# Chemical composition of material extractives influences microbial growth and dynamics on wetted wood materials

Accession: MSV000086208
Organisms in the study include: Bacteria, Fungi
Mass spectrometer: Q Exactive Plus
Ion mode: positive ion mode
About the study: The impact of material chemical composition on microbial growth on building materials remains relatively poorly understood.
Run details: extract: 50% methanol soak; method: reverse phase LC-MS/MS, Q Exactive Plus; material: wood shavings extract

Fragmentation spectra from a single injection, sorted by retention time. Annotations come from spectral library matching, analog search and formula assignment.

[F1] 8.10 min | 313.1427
m/z 91.054: 100 <C7H7+>; m/z 149.023: 46 <C8H5O3+>;
m/z 181.049: 17 <C9H9O4+>; m/z 97.028: 13 <C5H5O2+>
Call: Benzyl butyl phthalate, CCCCOC(=O)c1ccccc1C(=O)OCc1ccccc1 or a close isomer (C19H20O4, [M+H]+). Confidence 0.96.
Structure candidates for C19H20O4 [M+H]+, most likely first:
Benzyl butyl phthalate, CCCCOC(=O)c1ccccc1C(=O)OCc1ccccc1, p=0.47
other, p=0.53

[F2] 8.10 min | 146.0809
m/z 146.081: 100 <C6H12NO3+ (precursor)>; m/z 100.076: 97 <C5H10NO+ (loss of CH2O2)>;
m/z 82.065: 16 <C5H8N+ (loss of CH2O2 + H2O)>; m/z 128.070: 6 <C6H10NO2+ (loss of H2O)>;
m/z 101.079: 4
Call: Likely formula C6H11NO3 ([M+H]+, ion C6H12NO3+). Confidence 0.99.
Structure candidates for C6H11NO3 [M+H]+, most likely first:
CN1CC(O)CC1C(=O)O, p=0.16
O=C(O)C1CCC(O)CN1, p=0.09
other, p=0.75

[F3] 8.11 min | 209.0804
m/z 59.049: 100 <C3H7O+>; m/z 109.065: 77 <C7H9O+>;
m/z 209.080: 76 <C11H13O4+ (precursor)>; m/z 149.060: 53 <C9H9O2+ (loss of C2H4O2)>;
m/z 177.055: 51 <C10H9O3+ (loss of CH4O)>; m/z 121.065: 44 <C8H9O+ (loss of C3H4O3)>;
m/z 84.960: 39; m/z 101.060: 32 <C5H9O2+>;
m/z 73.065: 29 <C4H9O+>; m/z 93.070: 27 <C7H9+>;
m/z 153.091: 26 <C9H13O2+ (loss of C2O2)>; m/z 99.044: 20 <C5H7O2+>;
m/z 95.049: 19 <C6H7O+>; m/z 133.101: 11;
m/z 125.059: 11 <C7H9O2+ (loss of C4H4O2)>; m/z 106.041: 10 <C7H6O+•>;
m/z 131.049: 10 <C9H7O+ (loss of C2H6O3)>; m/z 123.081: 10 <C8H11O+ (loss of C3H2O3)>
Call: Composition C11H13O4+; not identified further. Confidence 0.99.

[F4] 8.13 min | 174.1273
m/z 174.127: 100 <C12H16N+ (precursor)>; m/z 67.054: 10 <C5H7+>;
m/z 132.003: 9; m/z 82.065: 9 <C5H8N+ (loss of C7H8)>;
m/z 132.080: 8 <C9H10N+ (loss of C3H6)>; m/z 128.070: 8;
m/z 133.101: 4 <C10H13+ (loss of C2H3N)>; m/z 131.086: 4 <C10H11+ (loss of C2H5N)>;
m/z 109.101: 4 <C8H13+ (loss of C4H3N)>; m/z 119.085: 4 <C9H11+ (loss of C3H5N)>;
m/z 81.070: 3 <C6H9+ (loss of C6H7N)>; m/z 111.044: 3;
m/z 118.065: 3 <C8H8N+ (loss of C4H8)>; m/z 109.065: 3;
m/z 157.102: 3; m/z 83.085: 3 <C6H11+ (loss of C6H5N)>;
m/z 139.074: 2; m/z 95.085: 2 <C7H11+ (loss of C5H5N)>
Call: Composition C12H16N+; not identified further. Confidence 0.92.

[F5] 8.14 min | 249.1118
m/z 249.112: 100 <C14H17O4+ (precursor)>; m/z 161.096: 88 <C11H13O+ (loss of C3H4O3)>;
m/z 159.080: 34 <C11H11O+ (loss of C3H6O3)>; m/z 187.075: 24 <C12H11O2+ (loss of C2H6O2)>;
m/z 118.078: 17 <C9H10+•>; m/z 231.101: 15 <C14H15O3+ (loss of H2O)>;
m/z 131.085: 14 <C10H11+>; m/z 189.091: 14 <C12H13O2+ (loss of C2H4O2)>;
m/z 204.078: 13 <C12H12O3+•>; m/z 157.065: 7 <C11H9O+ (loss of C3H8O3)>;
m/z 171.080: 7 <C12H11O+ (loss of C2H6O3)>; m/z 129.070: 7 <C10H9+>;
m/z 216.078: 6; m/z 199.075: 6 <C13H11O2+ (loss of CH6O2)>;
m/z 162.099: 6; m/z 221.117: 5 <C13H17O3+ (loss of CO)>;
m/z 143.085: 5 <C11H11+>; m/z 133.101: 5 <C10H13+>
Call: Composition C14H17O4+; not identified further. Confidence 1.00.

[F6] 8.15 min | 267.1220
m/z 249.112: 100 <C14H17O4+ (loss of H2O)>; m/z 159.080: 25 <C11H11O+>;
m/z 187.075: 17 <C12H11O2+ (loss of C2H8O3)>; m/z 189.091: 11 <C12H13O2+ (loss of C2H6O3)>;
m/z 131.085: 10 <C10H11+>; m/z 231.101: 10 <C14H15O3+ (loss of 2 H2O)>;
m/z 250.115: 10; m/z 204.078: 9;
m/z 161.096: 7 <C11H13O+>; m/z 98.984: 6;
m/z 157.065: 6 <C11H9O+>; m/z 219.101: 5 <C13H15O3+ (loss of CH4O2)>;
m/z 221.117: 4 <C13H17O3+ (loss of CH2O2)>
Call: Likely formula C14H18O5 ([M+H]+, ion C14H19O5+). Confidence 0.95.

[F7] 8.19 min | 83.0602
m/z 83.060: 100 <C4H7N2+ (precursor)>; m/z 56.050: 15 <C3H6N+ (loss of HCN)>;
m/z 55.054: 10; m/z 66.933: 2
Call: Likely formula C4H6N2 ([M+H]+, ion C4H7N2+). Confidence 0.97.
Structure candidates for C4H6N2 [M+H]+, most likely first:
Fomepizole, Cc1cn[nH]c1, p=0.35
4-methylimidazole, Cc1cnc[nH]1, p=0.07
2-Methylimidazole, Cc1ncc[nH]1, p=0.04
other, p=0.54

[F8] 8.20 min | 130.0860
m/z 84.081: 100 <C5H10N+ (loss of CH2O2)>; m/z 130.086: 57 <C6H12NO2+ (precursor)>;
m/z 113.964: 42; m/z 75.026: 32;
m/z 103.054: 18; m/z 89.060: 10 <C4H9O2+ (loss of C2H3N)>;
m/z 73.065: 8 <C4H9O+ (loss of C2H3NO)>; m/z 77.999: 5;
m/z 88.076: 5 <C4H10NO+ (loss of C2H2O)>; m/z 85.084: 5;
m/z 127.979: 4; m/z 69.070: 4 <C5H9+ (loss of CH3NO2)>;
m/z 84.044: 4 <C4H6NO+ (loss of C2H6O)>
Call: Likely formula C6H11NO2 ([M+H]+, ion C6H12NO2+). Confidence 0.97.
Structure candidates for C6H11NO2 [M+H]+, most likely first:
Pipecolic acid, O=C(O)C1CCCCN1, p=0.11
cycloleucine, NC1(C(=O)O)CCCC1, p=0.04
other, p=0.85

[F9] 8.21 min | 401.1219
m/z 281.080: 100 <C17H13O4+>; m/z 251.070: 33 <C16H11O3+>;
m/z 335.090: 30; m/z 305.081: 29 <C19H13O4+ (loss of C2H8O4)>;
m/z 365.101: 29 <C21H17O6+ (loss of 2 H2O)>; m/z 347.090: 22;
m/z 383.112: 15 <C21H19O7+ (loss of H2O)>; m/z 319.096: 13 <C20H15O4+ (loss of CH6O4)>;
m/z 282.084: 12; m/z 313.987: 11;
m/z 291.101: 10 <C19H15O3+>; m/z 311.091: 9 <C18H15O5+ (loss of C3H6O3)>;
m/z 314.994: 5; m/z 281.049: 5;
m/z 341.981: 5; m/z 301.989: 4;
m/z 336.095: 4
Call: Likely formula C21H20O8 ([M+H]+, ion C21H21O8+). Confidence 0.99.

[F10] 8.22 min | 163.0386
m/z 135.044: 100 <C8H7O2+ (loss of CO)>; m/z 163.039: 55 <C9H7O3+ (precursor)>;
m/z 131.049: 34; m/z 105.033: 9 <C7H5O+ (loss of C2H2O2)>;
m/z 103.054: 9; m/z 89.059: 6;
m/z 136.047: 6; m/z 107.049: 5 <C7H7O+ (loss of C2O2)>
Call: Composition C9H7O3+; not identified further. Confidence 1.00.

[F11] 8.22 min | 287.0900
m/z 149.060: 100 <C9H9O2+>; m/z 153.054: 83 <C8H9O3+>;
m/z 135.044: 80 <C8H7O2+>; m/z 177.054: 68 <C10H9O3+>;
m/z 125.060: 52 <C7H9O2+>; m/z 137.060: 51 <C8H9O2+>;
m/z 231.065: 46 <C13H11O4+ (loss of C3H4O)>; m/z 259.060: 39 <C14H11O5+ (loss of C2H4)>;
m/z 241.049: 24 <C14H9O4+ (loss of C2H6O)>; m/z 69.070: 23 <C5H9+>;
m/z 199.075: 22 <C13H11O2+ (loss of C3H4O3)>; m/z 227.070: 21 <C14H11O3+ (loss of C2H4O2)>;
m/z 269.080: 21 <C16H13O4+ (loss of H2O)>; m/z 213.055: 19 <C13H9O3+ (loss of C3H6O2)>;
m/z 111.117: 18; m/z 259.095: 18;
m/z 107.049: 17 <C7H7O+>; m/z 163.038: 17 <C9H7O3+>
Call: Likely formula C16H14O5 ([M+H]+, ion C16H15O5+). Confidence 0.96.

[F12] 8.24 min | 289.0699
m/z 123.044: 100 <C7H7O2+>; m/z 163.039: 40 <C9H7O3+>;
m/z 135.044: 30 <C8H7O2+>; m/z 271.059: 22 <C15H11O5+ (loss of H2O)>;
m/z 179.034: 12 <C9H7O4+>; m/z 153.018: 11 <C7H5O4+>;
m/z 225.055: 10 <C14H9O3+ (loss of CH2O2 + H2O)>; m/z 289.070: 10 <C15H13O6+ (precursor)>;
m/z 139.039: 10 <C7H7O3+>; m/z 151.039: 9 <C8H7O3+>;
m/z 133.028: 7 <C8H5O2+>; m/z 243.065: 7 <C14H11O4+ (loss of CH2O2)>;
m/z 253.049: 7 <C15H9O4+ (loss of 2 H2O)>; m/z 197.060: 6 <C13H9O2+ (loss of C2H4O4)>
Call: Likely formula C15H12O6 ([M+H]+, ion C15H13O6+). Confidence 0.92.
Structure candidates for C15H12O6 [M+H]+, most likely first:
O=C1Cc2c(O)cc(O)cc2OC1c1ccc(O)c(O)c1, p=0.08
4-(5,7-dihydroxy-2H-chromen-3-yl)benzene-1,2,3-triol, Oc1cc(O)c2c(c1)OCC(c1ccc(O)c(O)c1O)=C2, p=0.05
2-(2,6-dihydroxyphenyl)-5,7-dihydroxy-4H-chromen-3-one, O=C1Cc2c(O)cc(O)cc2OC1c1c(O)cccc1O, p=0.03
other, p=0.84

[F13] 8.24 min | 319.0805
m/z 273.075: 100 <C15H13O5+ (loss of CH2O2)>; m/z 245.080: 76 <C14H13O4+ (loss of C2H2O3)>;
m/z 241.049: 62 <C14H9O4+ (loss of C2H6O3)>; m/z 301.070: 26 <C16H13O6+ (loss of H2O)>;
m/z 123.044: 11 <C7H7O2+>; m/z 274.079: 9;
m/z 246.084: 6; m/z 167.034: 6 <C8H7O4+>;
m/z 242.053: 5
Call: Likely formula C16H14O7 ([M+H]+, ion C16H15O7+). Confidence 0.99.

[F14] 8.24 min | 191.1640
m/z 59.049: 100 <C3H7O+>; m/z 101.060: 16 <C5H9O2+ (loss of C5H14O)>;
m/z 57.070: 15 <C4H9+>; m/z 73.065: 11 <C4H9O+>;
m/z 105.963: 10; m/z 121.065: 9;
m/z 149.024: 7; m/z 149.953: 4
Call: Likely formula C10H22O3 ([M+H]+, ion C10H23O3+). Confidence 0.94.
Structure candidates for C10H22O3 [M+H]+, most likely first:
1-(1-butoxypropan-2-yloxy)propan-2-ol, CCCCOCC(C)OCC(C)O, p=0.17
3-(3-butoxypropoxy)propan-1-ol, CCCCOCCCOCCCO (in silico), p=0.03
other, p=0.80

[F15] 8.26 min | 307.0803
m/z 123.044: 100 <C7H7O2+>; m/z 163.039: 44 <C9H7O3+>;
m/z 135.044: 33 <C8H7O2+>; m/z 153.018: 17 <C7H5O4+>;
m/z 261.075: 8 <C14H13O5+ (loss of CH2O2)>; m/z 271.059: 6 <C15H11O5+ (loss of 2 H2O)>;
m/z 151.039: 5 <C8H7O3+>; m/z 127.039: 5 <C6H7O3+>;
m/z 133.028: 5 <C8H5O2+>; m/z 124.047: 4
Call: Likely formula C15H14O7 ([M+H]+, ion C15H15O7+). Confidence 1.00.

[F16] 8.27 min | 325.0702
m/z 325.070: 100 <C18H13O6+ (precursor)>; m/z 123.044: 30 <C7H7O2+>;
m/z 163.039: 19 <C9H7O3+>; m/z 135.044: 8 <C8H7O2+>;
m/z 261.076: 7; m/z 153.018: 5 <C7H5O4+>;
m/z 124.047: 3; m/z 271.059: 3 <C15H11O5+ (loss of C3H2O)>;
m/z 164.043: 3; m/z 127.039: 2 <C6H7O3+>;
m/z 151.039: 2 <C8H7O3+>; m/z 289.070: 2;
m/z 262.079: 2
Call: Ion C18H13O6+; neutral C18H12O6, RDBE 13; structure open.

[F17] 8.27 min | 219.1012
m/z 189.091: 100 <C12H13O2+ (loss of CH2O)>; m/z 219.101: 84 <C13H15O3+ (precursor)>;
m/z 201.091: 39 <C13H13O2+ (loss of H2O)>; m/z 174.068: 30 <C11H10O2+•>;
m/z 159.080: 25 <C11H11O+ (loss of C2H4O2)>; m/z 131.086: 19 <C10H11+ (loss of C3H4O3)>;
m/z 89.060: 18; m/z 157.065: 15 <C11H9O+ (loss of C2H6O2)>;
m/z 191.107: 12 <C12H15O2+ (loss of CO)>; m/z 141.070: 11 <C11H9+ (loss of C2H6O3)>;
m/z 169.065: 9 <C12H9O+ (loss of CH6O2)>; m/z 175.076: 9 <C11H11O2+ (loss of C2H4O)>;
m/z 129.070: 9 <C10H9+ (loss of C3H6O3)>; m/z 190.094: 8;
m/z 156.073: 6; m/z 57.070: 6 <C4H9+>;
m/z 55.054: 5 <C4H7+>; m/z 186.067: 5
Call: Composition C13H15O3+; not identified further. Confidence 1.00.

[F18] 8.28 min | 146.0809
m/z 100.076: 100 <C5H10NO+ (loss of CH2O2)>; m/z 146.081: 93 <C6H12NO3+ (precursor)>;
m/z 82.065: 13 <C5H8N+ (loss of CH2O2 + H2O)>; m/z 128.071: 6 <C6H10NO2+ (loss of H2O)>;
m/z 105.954: 5
Call: Likely formula C6H11NO3 ([M+H]+, ion C6H12NO3+). Class: Carboxylic acids and derivatives. Confidence 0.98.
Structure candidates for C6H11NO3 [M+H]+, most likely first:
CN1CC(O)CC1C(=O)O, p=0.16
O=C(O)C1CCC(O)CN1, p=0.09
other, p=0.75

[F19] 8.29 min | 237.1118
m/z 219.101: 100 <C13H15O3+ (loss of H2O)>; m/z 189.091: 85 <C12H13O2+ (loss of CH4O2)>;
m/z 201.090: 41 <C13H13O2+ (loss of 2 H2O)>; m/z 89.060: 33 <C4H9O2+>;
m/z 159.081: 19 <C11H11O+ (loss of C2H6O3)>; m/z 174.067: 16 <C11H10O2+•>;
m/z 131.085: 15 <C10H11+>; m/z 159.065: 13 <C7H11O4+ (loss of C6H6)>;
m/z 201.163: 12; m/z 157.064: 11 <C11H9O+ (loss of C2H8O3)>;
m/z 175.075: 6 <C11H11O2+ (loss of C2H6O2)>; m/z 154.967: 6;
m/z 57.070: 6 <C4H9+>; m/z 95.085: 6 <C7H11+>;
m/z 190.094: 6; m/z 220.105: 6;
m/z 109.101: 5 <C8H13+>; m/z 191.106: 5 <C12H15O2+ (loss of CH2O2)>
Call: Likely formula C13H16O4 ([M+H]+, ion C13H17O4+). Confidence 0.96.
Structure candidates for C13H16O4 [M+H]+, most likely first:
COc1cc(C2OCC3COCC32)ccc1O, p=0.34
COc1cc(C23COCC2COC3)ccc1O, p=0.14
other, p=0.52

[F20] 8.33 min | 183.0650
m/z 95.049: 100 <C6H7O+ (loss of C3H4O3)>; m/z 123.044: 69 <C7H7O2+ (loss of C2H4O2)>;
m/z 155.070: 37 <C8H11O3+ (loss of CO)>; m/z 140.047: 27 <C7H8O3+•>;
m/z 77.038: 21 <C6H5+ phenyl>; m/z 113.964: 21;
m/z 183.065: 12 <C9H11O4+ (precursor)>; m/z 97.969: 11;
m/z 141.958: 8; m/z 96.052: 4;
m/z 124.047: 4
Call: [M+H]+, C9H10O4, c1(OC)cc(C=O)cc(OC)c1O, Syringaldehyde [level 2] A positional isomer or stereoisomer could give the same spectrum.

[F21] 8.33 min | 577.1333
m/z 243.065: 100 <C14H11O4+>; m/z 271.060: 23 <C15H11O5+>;
m/z 123.044: 18 <C7H7O2+>; m/z 215.070: 18 <C13H11O3+>;
m/z 407.077: 15 <C22H15O8+>; m/z 285.039: 8 <C15H9O6+>;
m/z 163.039: 7 <C9H7O3+>; m/z 231.065: 7 <C13H11O4+>;
m/z 244.068: 6
Call: Likely formula C30H24O12 ([M+H]+, ion C30H25O12+). Confidence 0.94.
Structure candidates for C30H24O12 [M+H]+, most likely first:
O=C1c2c(O)cc(O)c(C3c4ccc(O)cc4OC(c4ccc(O)c(O)c4)C3O)c2OC(c2ccc(O)c(O)c2)C1O (in silico), p=0.07
Fisetinidol-(4alpha->6)-taxifolin, O=C1c2c(cc(O)c(C3c4ccc(O)cc4OC(c4ccc(O)c(O)c4)C3O)c2O)OC(c2ccc(O)c(O)c2)C1O, p=0.04
other, p=0.89

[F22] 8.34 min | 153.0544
m/z 125.060: 100 <C7H9O2+ (loss of CO)>; m/z 73.065: 95;
m/z 93.033: 58 <C6H5O+ (loss of C2H4O2)>; m/z 89.060: 57;
m/z 111.044: 54 <C6H7O2+ (loss of C2H2O)>; m/z 153.054: 48 <C8H9O3+ (precursor)>;
m/z 65.039: 38 <C5H5+ (loss of C3H4O3)>; m/z 135.101: 37;
m/z 117.091: 18; m/z 111.968: 8;
m/z 74.068: 8; m/z 110.036: 6;
m/z 126.063: 6; m/z 90.063: 6
Call: Composition C8H9O3+; not identified further. Possibly formed in the source. Confidence 1.00.

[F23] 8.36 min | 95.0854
m/z 95.085: 100 <C7H11+ (precursor)>; m/z 67.054: 81 <C5H7+ (loss of C2H4)>;
m/z 77.038: 14; m/z 55.055: 13 <C4H7+ (loss of C3H4)>;
m/z 93.070: 11; m/z 79.021: 9;
m/z 75.012: 7; m/z 89.909: 7;
m/z 79.054: 7 <C6H7+ (loss of CH4)>; m/z 61.941: 7;
m/z 71.029: 7; m/z 63.034: 7;
m/z 77.060: 6
Call: Composition C7H11+; not identified further. Possibly formed in the source. Confidence 1.00.

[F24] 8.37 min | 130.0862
m/z 84.081: 100 <C5H10N+ (loss of CH2O2)>; m/z 130.086: 58 <C6H12NO2+ (precursor)>;
m/z 113.964: 55; m/z 75.026: 33;
m/z 73.065: 13 <C4H9O+ (loss of C2H3NO)>; m/z 89.060: 12 <C4H9O2+ (loss of C2H3N)>;
m/z 103.054: 10; m/z 77.999: 8;
m/z 127.979: 6; m/z 88.076: 5 <C4H10NO+ (loss of C2H2O)>;
m/z 74.096: 5 <C4H12N+ (loss of C2O2)>; m/z 87.004: 5;
m/z 93.036: 4
Call: Likely formula C6H11NO2 ([M+H]+, ion C6H12NO2+). Confidence 0.97.
Structure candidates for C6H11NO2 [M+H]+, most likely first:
Pipecolic acid, O=C(O)C1CCCCN1, p=0.11
cycloleucine, NC1(C(=O)O)CCCC1, p=0.04
other, p=0.85

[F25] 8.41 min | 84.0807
m/z 84.081: 100 <C5H10N+ (precursor)>; m/z 56.050: 38 <C3H6N+ (loss of C2H4)>;
m/z 68.050: 13 <C4H6N+ (loss of CH4)>; m/z 55.055: 11 <C4H7+ (loss of CH3N)>;
m/z 67.054: 10 <C5H7+ (loss of NH3)>; m/z 61.088: 9;
m/z 67.016: 9; m/z 80.004: 8
Call: Composition C5H10N+; not identified further. Confidence 1.00.

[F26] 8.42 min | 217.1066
m/z 155.070: 100 <C8H11O3+ (loss of C2H6O2)>; m/z 173.081: 88 <C8H13O4+ (loss of C2H4O)>;
m/z 217.107: 69 <C10H17O5+ (precursor)>; m/z 111.044: 49 <C6H7O2+>;
m/z 83.049: 27 <C5H7O+>; m/z 69.070: 19 <C5H9+>;
m/z 101.060: 13 <C5H9O2+>; m/z 111.117: 13 <C8H15+>;
m/z 199.096: 8 <C10H15O4+ (loss of H2O)>; m/z 156.073: 7;
m/z 129.070: 6; m/z 174.084: 6;
m/z 55.054: 5 <C4H7+>; m/z 89.060: 5 <C4H9O2+>
Call: Composition C10H17O5+; not identified further. Confidence 0.99.

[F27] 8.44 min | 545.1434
m/z 123.044: 100 <C7H7O2+>; m/z 163.039: 42 <C9H7O3+>;
m/z 255.065: 30 <C15H11O4+>; m/z 375.084: 22;
m/z 243.066: 20 <C14H11O4+>; m/z 139.039: 20 <C7H7O3+>;
m/z 231.066: 18 <C13H11O4+>; m/z 135.044: 11 <C8H7O2+>;
m/z 125.060: 6 <C7H9O2+>; m/z 271.059: 5 <C15H11O5+>;
m/z 137.059: 5 <C8H9O2+>; m/z 163.071: 5;
m/z 62.973: 5
Call: Likely formula C30H24O10 ([M+H]+, ion C30H25O10+). Confidence 0.95.

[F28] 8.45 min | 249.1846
m/z 161.096: 100 <C11H13O+ (loss of C5H12O)>; m/z 118.078: 24 <C9H10+•>;
m/z 162.099: 6; m/z 160.124: 6;
m/z 176.119: 5; m/z 133.101: 5 <C10H13+>;
m/z 133.064: 5 <C9H9O+>
Call: Composition C16H25O2+; not identified further. Possibly formed in the source. Confidence 0.98.

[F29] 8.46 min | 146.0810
m/z 146.081: 100 <C6H12NO3+ (precursor)>; m/z 100.076: 91 <C5H10NO+ (loss of CH2O2)>;
m/z 82.065: 13 <C5H8N+ (loss of CH2O2 + H2O)>; m/z 105.954: 7;
m/z 128.070: 6 <C6H10NO2+ (loss of H2O)>; m/z 103.955: 4
Call: Composition C6H12NO3+; not identified further. Confidence 1.00.
